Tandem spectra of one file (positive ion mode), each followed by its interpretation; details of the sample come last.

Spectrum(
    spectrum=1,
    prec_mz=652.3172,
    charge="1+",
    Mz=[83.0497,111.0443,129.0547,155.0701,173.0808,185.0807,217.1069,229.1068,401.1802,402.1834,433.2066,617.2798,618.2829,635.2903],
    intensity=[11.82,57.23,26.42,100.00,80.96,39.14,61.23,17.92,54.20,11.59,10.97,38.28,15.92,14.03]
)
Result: Likely formula C29H46O15 ([M+NH4]+, ion C29H50NO15+). Estimated probability 0.94. RT 4.4 min.
Peaks:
- m/z 635.2903 C29H47O15+ (loss of NH3)
- m/z 617.2798 C29H45O14+ (loss of H2O + NH3)
- m/z 433.2066 C20H33O10+
- m/z 401.1802 C19H29O9+
- m/z 229.1068 C11H17O5+
- m/z 217.1069 C10H17O5+
- m/z 185.0807 C9H13O4+
- m/z 129.0547 C6H9O3+
- m/z 111.0443 C6H7O2+
- m/z 83.0497 C5H7O+

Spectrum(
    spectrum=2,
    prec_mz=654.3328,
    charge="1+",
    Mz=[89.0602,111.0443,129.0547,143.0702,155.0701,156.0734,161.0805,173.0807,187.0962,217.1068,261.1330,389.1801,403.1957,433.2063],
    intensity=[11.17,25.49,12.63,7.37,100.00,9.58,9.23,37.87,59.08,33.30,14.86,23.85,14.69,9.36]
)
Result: Likely formula C29H48O15 ([M+NH4]+, ion C29H52NO15+). Likely class: Carboxylic acids and derivatives. Estimated probability 0.93. RT 4.7 min.
Peaks:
- m/z 433.2063 C20H33O10+
- m/z 403.1957 C19H31O9+
- m/z 389.1801 C18H29O9+
- m/z 261.1330 C12H21O6+
- m/z 217.1068 C10H17O5+
- m/z 187.0962 C9H15O4+
- m/z 161.0805 C7H13O4+
- m/z 143.0702 C7H11O3+
- m/z 129.0547 C6H9O3+
- m/z 111.0443 C6H7O2+
- m/z 89.0602 C4H9O2+
Ranked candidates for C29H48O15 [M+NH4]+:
- 12% COC(=O)CCCCC(=O)OCCOCCOC(=O)CCCCC(=O)OCCOCCOC(=O)CCCCC(=O)OCCO (in silico)
- 88% other

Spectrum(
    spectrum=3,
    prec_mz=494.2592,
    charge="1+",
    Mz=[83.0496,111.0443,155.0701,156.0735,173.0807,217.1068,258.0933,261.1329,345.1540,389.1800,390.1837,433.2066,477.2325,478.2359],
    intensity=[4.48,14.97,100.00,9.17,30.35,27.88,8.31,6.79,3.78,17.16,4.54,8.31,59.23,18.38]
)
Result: Likely formula C22H36O11 ([M+NH4]+, ion C22H40NO11+). Likely class: Carboxylic acids and derivatives. Estimated probability 0.99. RT 4.1 min.
Peaks:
- m/z 477.2325 C22H37O11+ (loss of NH3)
- m/z 433.2066 C20H33O10+ (loss of C2H7NO)
- m/z 389.1800 C18H29O9+
- m/z 261.1329 C12H21O6+
- m/z 258.0933 C18H12NO+
- m/z 217.1068 C10H17O5+
- m/z 111.0443 C6H7O2+
- m/z 83.0496 C5H7O+

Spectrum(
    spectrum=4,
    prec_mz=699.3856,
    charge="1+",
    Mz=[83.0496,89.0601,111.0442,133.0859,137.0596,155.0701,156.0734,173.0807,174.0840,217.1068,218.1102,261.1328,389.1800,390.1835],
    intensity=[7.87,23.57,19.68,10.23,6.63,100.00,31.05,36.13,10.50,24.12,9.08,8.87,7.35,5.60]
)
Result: Unassigned. RT 4.3 min.

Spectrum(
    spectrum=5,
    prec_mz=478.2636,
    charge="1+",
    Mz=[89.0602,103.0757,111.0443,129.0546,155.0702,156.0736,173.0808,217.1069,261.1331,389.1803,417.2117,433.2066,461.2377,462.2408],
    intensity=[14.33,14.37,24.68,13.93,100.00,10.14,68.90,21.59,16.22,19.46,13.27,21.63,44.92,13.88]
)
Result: Likely formula C22H36O10 ([M+NH4]+, ion C22H40NO10+). Estimated probability 0.90. RT 4.7 min.
Peaks:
- m/z 461.2377 C22H37O10+ (loss of NH3)
- m/z 433.2066 C20H33O10+ (loss of C2H7N)
- m/z 417.2117 C20H33O9+ (loss of C2H7NO)
- m/z 389.1803 C18H29O9+ (loss of C4H11NO)
- m/z 261.1331 C12H21O6+
- m/z 217.1069 C10H17O5+
- m/z 129.0546 C6H9O3+
- m/z 111.0443 C6H7O2+
- m/z 103.0757 C5H11O2+
- m/z 89.0602 C4H9O2+

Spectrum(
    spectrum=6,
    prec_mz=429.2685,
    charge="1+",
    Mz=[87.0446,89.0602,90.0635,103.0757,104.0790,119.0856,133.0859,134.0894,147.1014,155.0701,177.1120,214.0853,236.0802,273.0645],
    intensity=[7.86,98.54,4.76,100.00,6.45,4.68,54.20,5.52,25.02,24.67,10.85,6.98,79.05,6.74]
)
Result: Likely formula C19H40O10 ([M+H]+, ion C19H41O10+). Likely class: Organooxygen compounds. Estimated probability 0.99. RT 4.3 min.
Peaks:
- m/z 177.1120 C8H17O4+
- m/z 147.1014 C7H15O3+
- m/z 119.0856 C9H11+
- m/z 103.0757 C5H11O2+
- m/z 89.0602 C4H9O2+
- m/z 87.0446 C4H7O2+
Ranked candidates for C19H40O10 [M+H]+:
- 23% nonaethylene glycol monomethyl ether, COCCOCCOCCOCCOCCOCCOCCOCCOCCO
- 77% other

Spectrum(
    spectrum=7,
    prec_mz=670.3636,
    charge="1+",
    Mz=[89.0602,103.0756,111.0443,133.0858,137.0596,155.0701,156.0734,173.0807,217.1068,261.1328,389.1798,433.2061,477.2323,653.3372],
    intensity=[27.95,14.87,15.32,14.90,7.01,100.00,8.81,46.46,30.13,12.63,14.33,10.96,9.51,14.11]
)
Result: Likely formula C30H52O15 ([M+NH4]+, ion C30H56NO15+). Likely class: Carboxylic acids and derivatives. Estimated probability 0.93. RT 4.4 min.
Peaks:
- m/z 653.3372 C30H53O15+ (loss of NH3)
- m/z 477.2323 C22H37O11+
- m/z 433.2061 C20H33O10+
- m/z 389.1798 C18H29O9+
- m/z 261.1328 C12H21O6+
- m/z 217.1068 C10H17O5+
- m/z 137.0596 C8H9O2+
- m/z 111.0443 C6H7O2+
- m/z 103.0756 C5H11O2+
- m/z 89.0602 C4H9O2+

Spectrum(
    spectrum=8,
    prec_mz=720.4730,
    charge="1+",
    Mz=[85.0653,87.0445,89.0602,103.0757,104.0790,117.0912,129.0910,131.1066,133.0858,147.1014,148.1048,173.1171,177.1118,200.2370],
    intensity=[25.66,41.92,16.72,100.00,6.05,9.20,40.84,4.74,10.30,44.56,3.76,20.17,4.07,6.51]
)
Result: Likely formula C33H66O15 ([M+NH4]+, ion C33H70NO15+). Estimated probability 0.91. RT 4.2 min.
Peaks:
- m/z 200.2370 C13H30N+
- m/z 177.1118 C8H17O4+
- m/z 173.1171 C9H17O3+
- m/z 147.1014 C7H15O3+
- m/z 131.1066 C7H15O2+
- m/z 129.0910 C7H13O2+
- m/z 117.0912 C6H13O2+
- m/z 103.0757 C5H11O2+
- m/z 89.0602 C4H9O2+
- m/z 87.0445 C4H7O2+
- m/z 85.0653 C5H9O+

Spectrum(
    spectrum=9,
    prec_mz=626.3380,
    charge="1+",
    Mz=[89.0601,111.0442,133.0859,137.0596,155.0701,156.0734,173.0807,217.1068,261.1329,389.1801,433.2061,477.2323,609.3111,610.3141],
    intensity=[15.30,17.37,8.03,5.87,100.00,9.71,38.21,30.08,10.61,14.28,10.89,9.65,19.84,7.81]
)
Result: Likely formula C28H48O14 ([M+NH4]+, ion C28H52NO14+). Likely class: Carboxylic acids and derivatives. Estimated probability 0.93. RT 4.3 min.
Peaks:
- m/z 609.3111 C28H49O14+ (loss of NH3)
- m/z 477.2323 C22H37O11+
- m/z 433.2061 C20H33O10+
- m/z 389.1801 C18H29O9+
- m/z 261.1329 C12H21O6+
- m/z 217.1068 C10H17O5+
- m/z 137.0596 C8H9O2+
- m/z 111.0442 C6H7O2+
- m/z 89.0601 C4H9O2+

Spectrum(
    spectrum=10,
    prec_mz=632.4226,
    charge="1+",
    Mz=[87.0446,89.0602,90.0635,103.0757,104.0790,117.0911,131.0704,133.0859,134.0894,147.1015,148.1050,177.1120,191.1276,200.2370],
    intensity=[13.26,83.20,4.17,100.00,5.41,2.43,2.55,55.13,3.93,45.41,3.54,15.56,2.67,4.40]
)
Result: The ion is C29H62NO13+. Estimated probability 0.94. RT 4.5 min.
Peaks:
- m/z 200.2370 C13H30N+
- m/z 177.1120 C8H17O4+
- m/z 147.1015 C7H15O3+
- m/z 103.0757 C5H11O2+
- m/z 89.0602 C4H9O2+
- m/z 87.0446 C4H7O2+

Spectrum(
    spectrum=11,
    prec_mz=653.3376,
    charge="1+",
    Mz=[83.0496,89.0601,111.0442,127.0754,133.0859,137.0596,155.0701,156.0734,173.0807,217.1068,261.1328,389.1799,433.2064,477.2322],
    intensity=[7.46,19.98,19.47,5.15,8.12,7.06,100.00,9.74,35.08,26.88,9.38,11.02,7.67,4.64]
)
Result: The ion is C30H53O15+. Estimated probability 0.94. RT 4.3 min.
Peaks:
- m/z 477.2322 C22H37O11+
- m/z 433.2064 C20H33O10+
- m/z 389.1799 C18H29O9+
- m/z 261.1328 C12H21O6+
- m/z 217.1068 C10H17O5+
- m/z 137.0596 C8H9O2+
- m/z 127.0754 C7H11O2+
- m/z 111.0442 C6H7O2+
- m/z 89.0601 C4H9O2+
- m/z 83.0496 C5H7O+

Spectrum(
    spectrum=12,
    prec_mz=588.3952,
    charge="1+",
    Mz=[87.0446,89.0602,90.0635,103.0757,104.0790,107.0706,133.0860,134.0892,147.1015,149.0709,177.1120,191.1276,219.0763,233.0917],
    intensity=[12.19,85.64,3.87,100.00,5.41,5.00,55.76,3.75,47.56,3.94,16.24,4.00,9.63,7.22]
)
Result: Likely formula C27H54O12 ([M+NH4]+, ion C27H58NO12+). Estimated probability 0.90. RT 4.5 min.
Peaks:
- m/z 191.1276 C9H19O4+
- m/z 177.1120 C8H17O4+
- m/z 147.1015 C7H15O3+
- m/z 107.0706 C4H11O3+
- m/z 103.0757 C5H11O2+
- m/z 89.0602 C4H9O2+
- m/z 87.0446 C4H7O2+

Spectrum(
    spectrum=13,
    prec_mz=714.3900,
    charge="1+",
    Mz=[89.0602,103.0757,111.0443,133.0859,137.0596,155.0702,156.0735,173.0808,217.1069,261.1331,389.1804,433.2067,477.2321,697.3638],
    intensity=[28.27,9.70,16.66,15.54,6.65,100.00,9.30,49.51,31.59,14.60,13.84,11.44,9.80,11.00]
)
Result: Likely formula C32H56O16 ([M+NH4]+, ion C32H60NO16+). Estimated probability 0.90. RT 4.4 min.
Peaks:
- m/z 697.3638 C32H57O16+ (loss of NH3)
- m/z 477.2321 C22H37O11+
- m/z 433.2067 C20H33O10+
- m/z 389.1804 C18H29O9+
- m/z 261.1331 C12H21O6+
- m/z 217.1069 C10H17O5+
- m/z 137.0596 C8H9O2+
- m/z 111.0443 C6H7O2+
- m/z 103.0757 C5H11O2+
- m/z 89.0602 C4H9O2+

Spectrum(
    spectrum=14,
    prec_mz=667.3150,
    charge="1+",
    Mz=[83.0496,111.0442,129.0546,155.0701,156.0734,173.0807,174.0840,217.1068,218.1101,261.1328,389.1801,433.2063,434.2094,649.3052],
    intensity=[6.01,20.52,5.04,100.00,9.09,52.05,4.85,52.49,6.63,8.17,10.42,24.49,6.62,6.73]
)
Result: Likely formula C30H50O16 ([M+H]+, ion C30H51O16+). Likely class: Carboxylic acids and derivatives. Estimated probability 0.97. RT 4.1 min.
Peaks:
- m/z 649.3052 C30H49O15+ (loss of H2O)
- m/z 433.2063 C20H33O10+
- m/z 389.1801 C18H29O9+
- m/z 261.1328 C12H21O6+
- m/z 217.1068 C10H17O5+
- m/z 129.0546 C6H9O3+
- m/z 111.0442 C6H7O2+
- m/z 83.0496 C5H7O+

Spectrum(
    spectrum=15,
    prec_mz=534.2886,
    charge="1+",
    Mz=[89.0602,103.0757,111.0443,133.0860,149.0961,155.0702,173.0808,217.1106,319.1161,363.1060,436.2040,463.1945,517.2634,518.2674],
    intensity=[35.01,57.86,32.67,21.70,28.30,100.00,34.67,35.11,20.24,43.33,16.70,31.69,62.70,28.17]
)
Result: Formula only (level 4): ion C21H40N7O9+; adduct uncertain. RT 4.7 min.
Peaks:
- m/z 517.2634 C21H37N6O9+ (loss of NH3)
- m/z 436.2040 C16H30N5O9+ (loss of C5H10N2)
- m/z 363.1060 C11H17N5O9+•
- m/z 319.1161 C12H19N2O8+
- m/z 149.0961 C10H13O+
- m/z 111.0443 C6H7O2+
- m/z 103.0757 C5H11O2+
- m/z 89.0602 C4H9O2+

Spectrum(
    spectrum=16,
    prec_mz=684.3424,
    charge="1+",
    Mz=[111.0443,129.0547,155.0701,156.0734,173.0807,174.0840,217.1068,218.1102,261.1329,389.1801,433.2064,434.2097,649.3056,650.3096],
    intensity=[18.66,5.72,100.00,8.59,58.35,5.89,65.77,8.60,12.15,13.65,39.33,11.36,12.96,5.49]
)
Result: Likely formula C30H50O16 ([M+NH4]+, ion C30H54NO16+). Likely class: Carboxylic acids and derivatives. Estimated probability 0.96. RT 4.2 min.
Peaks:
- m/z 649.3056 C30H49O15+ (loss of H2O + NH3)
- m/z 433.2064 C20H33O10+
- m/z 389.1801 C18H29O9+
- m/z 261.1329 C12H21O6+
- m/z 217.1068 C10H17O5+
- m/z 129.0547 C6H9O3+
- m/z 111.0443 C6H7O2+

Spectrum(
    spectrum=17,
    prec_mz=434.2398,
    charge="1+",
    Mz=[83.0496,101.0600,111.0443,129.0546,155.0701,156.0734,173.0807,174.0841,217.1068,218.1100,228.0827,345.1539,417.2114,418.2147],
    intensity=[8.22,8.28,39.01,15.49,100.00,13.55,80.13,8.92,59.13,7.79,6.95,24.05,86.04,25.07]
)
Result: Likely formula C20H32O9 ([M+NH4]+, ion C20H36NO9+). Estimated probability 0.98. RT 4.6 min.
Peaks:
- m/z 417.2114 C20H33O9+ (loss of NH3)
- m/z 345.1539 C16H25O8+ (loss of C4H11NO)
- m/z 228.0827 C17H10N+
- m/z 217.1068 C10H17O5+
- m/z 129.0546 C6H9O3+
- m/z 111.0443 C6H7O2+
- m/z 101.0600 C5H9O2+
- m/z 83.0496 C5H7O+
Ranked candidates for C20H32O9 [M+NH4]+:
- 15% O=C1CCCCC(=O)OCCOCCOC(=O)CCCCC(=O)OCCCCO1 (in silico)
- 85% other

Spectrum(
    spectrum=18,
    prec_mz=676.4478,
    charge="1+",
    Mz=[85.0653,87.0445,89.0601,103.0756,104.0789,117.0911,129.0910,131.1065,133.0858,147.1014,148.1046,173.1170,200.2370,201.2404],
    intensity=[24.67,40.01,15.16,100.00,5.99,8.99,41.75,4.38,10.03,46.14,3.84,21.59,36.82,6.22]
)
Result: The ion is C31H66NO14+. Estimated probability 0.95. RT 4.1 min.
Peaks:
- m/z 200.2370 C13H30N+
- m/z 173.1170 C9H17O3+
- m/z 147.1014 C7H15O3+
- m/z 131.1065 C7H15O2+
- m/z 129.0910 C7H13O2+
- m/z 117.0911 C6H13O2+
- m/z 103.0756 C5H11O2+
- m/z 89.0601 C4H9O2+
- m/z 87.0445 C4H7O2+
- m/z 85.0653 C5H9O+

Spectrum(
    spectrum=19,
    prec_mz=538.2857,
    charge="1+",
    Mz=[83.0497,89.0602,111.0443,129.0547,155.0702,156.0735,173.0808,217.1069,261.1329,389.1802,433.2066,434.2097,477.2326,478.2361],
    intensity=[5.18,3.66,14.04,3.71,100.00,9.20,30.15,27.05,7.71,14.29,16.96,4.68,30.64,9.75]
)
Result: Likely formula C24H40O12 ([M+NH4]+, ion C24H44NO12+). Likely class: Carboxylic acids and derivatives. Estimated probability 0.90. RT 4.5 min.
Peaks:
- m/z 477.2326 C22H37O11+ (loss of C2H7NO)
- m/z 433.2066 C20H33O10+
- m/z 389.1802 C18H29O9+
- m/z 261.1329 C12H21O6+
- m/z 217.1069 C10H17O5+
- m/z 111.0443 C6H7O2+
- m/z 83.0497 C5H7O+

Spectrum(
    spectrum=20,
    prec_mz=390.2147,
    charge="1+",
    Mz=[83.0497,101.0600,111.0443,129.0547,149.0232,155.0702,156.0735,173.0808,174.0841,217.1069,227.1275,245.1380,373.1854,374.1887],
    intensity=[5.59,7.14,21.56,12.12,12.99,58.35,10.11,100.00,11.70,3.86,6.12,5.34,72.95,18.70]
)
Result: Likely formula C18H28O8 ([M+NH4]+, ion C18H32NO8+). Estimated probability 0.98. RT 4.7 min.
Peaks:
- m/z 373.1854 C18H29O8+ (loss of NH3)
- m/z 245.1380 C12H21O5+
- m/z 227.1275 C12H19O4+
- m/z 149.0232 C8H5O3+
- m/z 129.0547 C6H9O3+
- m/z 111.0443 C6H7O2+
- m/z 101.0600 C5H9O2+
- m/z 83.0497 C5H7O+
Ranked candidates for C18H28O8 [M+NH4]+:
- 11% O=C1CCCCC(=O)OCCOC(=O)CCCCC(=O)OCCCCO1 (in silico)
- 89% other

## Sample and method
Species: Homo sapiens
Acquired on: Q Exactive
Study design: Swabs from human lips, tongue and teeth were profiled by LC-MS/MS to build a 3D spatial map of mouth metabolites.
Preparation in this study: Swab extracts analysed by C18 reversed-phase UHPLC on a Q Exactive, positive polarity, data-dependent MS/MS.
Material: mouth swab
Method: C18 RP-UHPLC, Q Exactive, positive mode
Project: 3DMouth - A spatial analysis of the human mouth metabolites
Keywords: Human, Swab, Mouth, Teeth
